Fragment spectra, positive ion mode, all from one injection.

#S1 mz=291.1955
strong (>30%): 233.1535 [C15H21O2+ (loss of C3H6O)] 215.1431 [C15H19O+ (loss of C3H8O2)]
medium (5-30%): 99.0440 [C5H7O2+ (loss of C13H20O)] 273.1848 [C18H25O2+ (loss of H2O)] 121.1011 149.0960 [C10H13O+ (loss of C8H14O2)] 145.1011 [C11H13+ (loss of C7H14O3)] 107.0855 [C8H11+ (loss of C10H16O3)] 95.0490 [C6H7O+ (loss of C12H20O2)] 135.0802 189.1271 [C13H17O+ (loss of C5H10O2)] 167.1068 [C10H15O2+ (loss of C8H12O)] 193.1221 [C12H17O2+ (loss of C6H10O)] 119.0854 [C9H11+ (loss of C9H16O3)] 109.0648 [C7H9O+ (loss of C11H18O2)] 127.0752 [C7H11O2+ (loss of C11H16O)] 109.0284 [C6H5O2+ (loss of C12H22O)] 109.1011 [C8H13+ (loss of C10H14O3)]
What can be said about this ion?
Ion formula C18H27O3+; adduct and structure open. Observed at 336 s.

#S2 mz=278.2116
strong (>30%): 260.2009 [C17H26NO+ (loss of H2O)] 278.2115 [precursor] 121.0647 [C8H9O+ (loss of C9H19NO)] 215.1431 [C15H19O+ (loss of C2H9NO)]
medium (5-30%): 147.0804 [C10H11O+ (loss of C7H17NO)] 173.0960 159.0804
weak (<5%): 107.0855 135.0803
Identity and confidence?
C17H27NO2, seen as [M+H]+. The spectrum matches Venlafaxine, COc1ccc(C(CN(C)C)C2(O)CCCCC2)cc1 (MSI level 2). Observed at 338 s.

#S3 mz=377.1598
strong (>30%): 377.1589 [precursor] 359.1496 [C20H23O6+ (loss of H2O)] 345.1443 75.0443 [C3H7O2+] 313.1434 [C19H21O4+ (loss of CH2O2 + H2O)] 331.1545 [C19H23O5+ (loss of CH2O2)] 95.0855 [C7H11+] 341.1389 [C20H21O5+ (loss of 2 H2O)] 109.1012 [C8H13+]
medium (5-30%): 81.0700 [C6H9+] 359.1888 107.0855 [C8H11+] 283.1441 121.1011 305.2479 149.1326 [C11H17+] 285.1488 [C18H21O3+ (loss of C2H4O4)] 271.1331 [C17H19O3+ (loss of C3H6O4)]
Which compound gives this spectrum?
Ion formula C20H25O7+; adduct and structure open. Observed at 337 s.
Structure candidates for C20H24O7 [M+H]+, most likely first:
  18% Ailanthone, C=C1C(O)C2(O)OCC34C(CC5C(C)=CC(=O)C(O)C5(C)C23)OC(=O)CC14
  8% Shinjudilactone, CC1=CC(=O)C(O)C2(C)C1CC1OC(=O)CC3C(C)C4(O)C(=O)OCC13C42
  74% not listed

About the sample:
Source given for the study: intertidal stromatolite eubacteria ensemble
Mass spectrometer: Q Exactive
Study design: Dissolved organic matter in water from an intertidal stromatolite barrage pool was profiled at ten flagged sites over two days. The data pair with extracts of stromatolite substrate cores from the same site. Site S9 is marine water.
Setting: stromatolite barrage pool
Method: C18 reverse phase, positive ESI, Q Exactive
Material: pool water (dissolved organic matter)
Site: S6
Extract: methanol (100%)
Project: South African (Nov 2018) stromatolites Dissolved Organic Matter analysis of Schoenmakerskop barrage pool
